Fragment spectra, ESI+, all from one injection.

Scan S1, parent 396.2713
	mz:83.010 ab:19 <C2H4NaO2+>
	mz:107.085 ab:11 <C8H11+>
	mz:177.052 ab:64
	mz:243.136 ab:70
	mz:318.239 ab:12 <C18H33NNaO2+ (loss of C2H6O3)>
	mz:321.239 ab:137 <C18H34NaO3+ (loss of C2H5NO2)>
	mz:322.243 ab:16
	mz:334.271 ab:134 <C19H37NNaO2+ (loss of CH2O3)>
	mz:335.276 ab:15
	mz:336.250 ab:163 <C18H35NNaO3+ (loss of C2H4O2)>
	mz:337.253 ab:17
	mz:360.251 ab:25
	mz:378.260 ab:43 <C20H37NNaO4+ (loss of H2O)>
	mz:396.271 ab:999 <C20H39NNaO5+ (precursor)>
Identity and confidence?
C20H39NNaO5+; most likely C20H39NO5 as [M+Na]+. No structure assigned. Confidence 0.98. RT 5.6 min.

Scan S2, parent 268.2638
	mz:55.054 ab:46 <C4H7+>
	mz:67.054 ab:80 <C5H7+>
	mz:69.070 ab:91 <C5H9+>
	mz:81.070 ab:129 <C6H9+>
	mz:83.085 ab:72 <C6H11+>
	mz:93.070 ab:75 <C7H9+>
	mz:95.085 ab:136 <C7H11+>
	mz:97.101 ab:46 <C7H13+>
	mz:107.085 ab:62 <C8H11+>
	mz:109.101 ab:57 <C8H13+>
	mz:121.101 ab:80 <C9H13+>
	mz:135.117 ab:54 <C10H15+>
	mz:250.252 ab:331 <C17H32N+ (loss of H2O)>
	mz:268.263 ab:999 <C17H34NO+ (precursor)>
Identity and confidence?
The ion is C17H34NO+. Confidence 1.00. RT 5.6 min.

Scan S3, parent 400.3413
	mz:69.071 ab:22
	mz:81.071 ab:28
	mz:86.097 ab:46
	mz:95.087 ab:35
	mz:111.080 ab:37
	mz:173.096 ab:26
	mz:268.263 ab:20
	mz:336.325 ab:999 <C22H42NO+ (loss of CH2O2 + H2O)>
	mz:337.329 ab:154
	mz:354.336 ab:39
	mz:382.331 ab:450 <C23H44NO3+ (loss of H2O)>
	mz:383.334 ab:82
	mz:400.340 ab:73 <C23H46NO4+ (precursor)>
Best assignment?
The ion is C23H46NO4+. Class: Carboxylic acids and derivatives. Confidence 1.00. RT 5.6 min.

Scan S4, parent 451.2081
	mz:81.070 ab:22 <C6H9+>
	mz:95.085 ab:25 <C7H11+>
	mz:147.041 ab:42 <C7H8NaO2+>
	mz:217.083 ab:57 <C11H14NaO3+>
	mz:274.117 ab:23
	mz:345.130 ab:80 <C17H22NaO6+>
	mz:379.226 ab:38
	mz:391.187 ab:37 <C23H28NaO4+ (loss of C2H4O2)>
	mz:407.219 ab:537 <C24H32NaO4+ (loss of CO2)>
	mz:408.222 ab:85
	mz:409.173 ab:42
	mz:410.192 ab:40
	mz:423.214 ab:27 <C24H32NaO5+ (loss of CO)>
	mz:451.210 ab:999 <C25H32NaO6+ (precursor)>
What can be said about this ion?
C25H32NaO6+; most likely C25H32O6 as [M+Na]+. No structure assigned. Confidence 0.96. RT 5.6 min.

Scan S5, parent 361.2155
	mz:81.070 ab:277 <C6H9+>
	mz:95.049 ab:540 <C6H7O+>
	mz:95.085 ab:298 <C7H11+>
	mz:109.101 ab:601 <C8H13+>
	mz:123.044 ab:447 <C7H7O2+>
	mz:155.070 ab:355
	mz:189.164 ab:309 <C14H21+>
	mz:221.132 ab:395 <C17H17+>
	mz:239.143 ab:275 <C17H19O+>
	mz:240.150 ab:291 <C17H20O+•>
	mz:301.194 ab:409 <C23H25+ (loss of C2H4O2)>
	mz:302.201 ab:318
	mz:315.210 ab:787 <C24H27+ (loss of CH2O2)>
	mz:361.214 ab:999 <C25H29O2+ (precursor)>
Which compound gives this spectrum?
Best ion formula, uncertain: C25H29O2+. Confidence 0.82. RT 5.7 min.

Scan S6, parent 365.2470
	mz:95.085 ab:229 <C7H11+>
	mz:123.080 ab:197 <C8H11O+>
	mz:135.080 ab:431 <C9H11O+>
	mz:157.101 ab:389 <C12H13+>
	mz:183.117 ab:409 <C14H15+>
	mz:187.148 ab:202 <C14H19+>
	mz:225.163 ab:182 <C17H21+>
	mz:243.174 ab:198 <C17H23O+>
	mz:251.179 ab:312 <C19H23+>
	mz:261.163 ab:267 <C20H21+>
	mz:269.189 ab:160 <C19H25O+ (loss of C6H8O)>
	mz:279.174 ab:999 <C20H23O+ (loss of C5H10O)>
	mz:347.236 ab:303 <C25H31O+ (loss of H2O)>
	mz:365.247 ab:959 <C25H33O2+ (precursor)>
What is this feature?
The ion is best explained as C25H33O2+. RT 5.7 min.

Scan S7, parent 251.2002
	mz:67.054 ab:425 <C5H7+>
	mz:81.070 ab:582 <C6H9+>
	mz:93.070 ab:999 <C7H9+>
	mz:95.085 ab:602 <C7H11+>
	mz:107.085 ab:848 <C8H11+>
	mz:109.101 ab:347 <C8H13+>
	mz:121.101 ab:530 <C9H13+>
	mz:135.080 ab:490 <C9H11O+>
	mz:149.096 ab:616 <C10H13O+>
	mz:167.106 ab:302 <C10H15O2+ (loss of C6H12)>
	mz:191.179 ab:690 <C14H23+ (loss of C2H4O2)>
	mz:215.179 ab:365 <C16H23+ (loss of 2 H2O)>
	mz:233.190 ab:449 <C16H25O+ (loss of H2O)>
	mz:251.201 ab:491 <C16H27O2+ (precursor)>
Best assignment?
C16H27O2+; most likely C16H26O2 as [M+H]+. No structure assigned. Confidence 0.70. RT 5.7 min.

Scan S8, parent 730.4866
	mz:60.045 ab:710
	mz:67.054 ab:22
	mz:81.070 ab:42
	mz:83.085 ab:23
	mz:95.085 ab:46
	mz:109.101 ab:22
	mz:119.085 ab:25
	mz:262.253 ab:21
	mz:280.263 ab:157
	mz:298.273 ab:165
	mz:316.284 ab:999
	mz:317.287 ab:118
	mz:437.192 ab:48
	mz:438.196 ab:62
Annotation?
No confident match or formula. RT 5.7 min.

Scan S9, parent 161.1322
	mz:67.054 ab:42 <C5H7+ (loss of C7H10)>
	mz:69.070 ab:25 <C5H9+ (loss of C7H8)>
	mz:79.054 ab:28 <C6H7+ (loss of C6H10)>
	mz:81.070 ab:70 <C6H9+ (loss of C6H8)>
	mz:91.054 ab:155 <C7H7+ (loss of C5H10)>
	mz:93.070 ab:73 <C7H9+ (loss of C5H8)>
	mz:95.085 ab:31 <C7H11+ (loss of C5H6)>
	mz:105.070 ab:229 <C8H9+ (loss of C4H8)>
	mz:107.085 ab:22 <C8H11+ (loss of C4H6)>
	mz:117.070 ab:20 <C9H9+ (loss of C3H8)>
	mz:119.085 ab:356 <C9H11+ (loss of C3H6)>
	mz:120.089 ab:20
	mz:133.101 ab:184 <C10H13+ (loss of C2H4)>
	mz:161.132 ab:999 <C12H17+ (precursor)>
Best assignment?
The ion is C12H17+. Confidence 0.99. RT 5.7 min.

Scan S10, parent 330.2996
	mz:67.054 ab:100 <C5H7+>
	mz:69.070 ab:87 <C5H9+>
	mz:81.070 ab:161 <C6H9+>
	mz:83.085 ab:119 <C6H11+>
	mz:95.085 ab:216 <C7H11+>
	mz:97.101 ab:87 <C7H13+>
	mz:109.101 ab:208 <C8H13+>
	mz:191.179 ab:54
	mz:252.268 ab:999 <C17H34N+ (loss of C2H6O3)>
	mz:253.272 ab:107
	mz:270.279 ab:804 <C17H36NO+ (loss of C2H4O2)>
	mz:271.282 ab:89
	mz:313.217 ab:85
	mz:330.299 ab:376 <C19H40NO3+ (precursor)>
What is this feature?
The ion is C19H40NO3+. Confidence 1.00. RT 5.8 min.

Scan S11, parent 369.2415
	mz:81.070 ab:261 <C6H9+>
	mz:93.070 ab:146 <C7H9+>
	mz:95.085 ab:238 <C7H11+>
	mz:105.070 ab:198 <C8H9+>
	mz:107.085 ab:559 <C8H11+>
	mz:109.101 ab:178 <C8H13+>
	mz:119.085 ab:999 <C9H11+>
	mz:121.101 ab:161 <C9H13+>
	mz:145.101 ab:227 <C11H13+>
	mz:159.117 ab:168 <C12H15+>
	mz:171.116 ab:189 <C13H15+>
	mz:217.122 ab:322
	mz:351.231 ab:275 <C24H31O2+ (loss of H2O)>
	mz:369.242 ab:358 <C24H33O3+ (precursor)>
Annotation?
Level 3: related to the [M+H-H2O]+ ion of enoxolone, CC1(C(=O)O)CCC2(C)CCC3(C)C(=CC(=O)C4C5(C)CCC(O)C(C)(C)C5CCC43C)C2C1, with -C6H12 (-84.0939 Da). Ion formula C24H33O3+. The formula is firmer than the structure. RT 5.8 min.

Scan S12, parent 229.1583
	mz:145.101 ab:59 <C11H13+ (loss of C5H8O)>
	mz:157.101 ab:50 <C12H13+ (loss of C4H8O)>
	mz:159.117 ab:53 <C12H15+ (loss of C4H6O)>
	mz:169.101 ab:224 <C13H13+ (loss of C3H8O)>
	mz:170.108 ab:57 <C13H14+•>
	mz:171.116 ab:116 <C13H15+ (loss of C3H6O)>
	mz:172.124 ab:50 <C13H16+•>
	mz:183.117 ab:93 <C14H15+ (loss of C2H6O)>
	mz:187.112 ab:269 <C13H15O+ (loss of C3H6)>
	mz:187.147 ab:56 <C14H19+ (loss of C2H2O)>
	mz:196.124 ab:133 <C15H16+•>
	mz:211.148 ab:412 <C16H19+ (loss of H2O)>
	mz:212.151 ab:38
	mz:229.158 ab:999 <C16H21O+ (precursor)>
What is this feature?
The ion is C16H21O+. Confidence 1.00. RT 5.9 min.

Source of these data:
Organism: Alternaria
Mass spectrometer: Q Exactive
Study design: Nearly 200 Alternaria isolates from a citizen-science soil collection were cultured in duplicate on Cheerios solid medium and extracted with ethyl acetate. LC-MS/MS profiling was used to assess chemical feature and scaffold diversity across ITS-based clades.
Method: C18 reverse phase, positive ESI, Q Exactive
Time: 3 weeks
Material: fungal culture extract
Extract: ethyl acetate
Dataset: Chemical and Genetic Fungal Diversity
Repository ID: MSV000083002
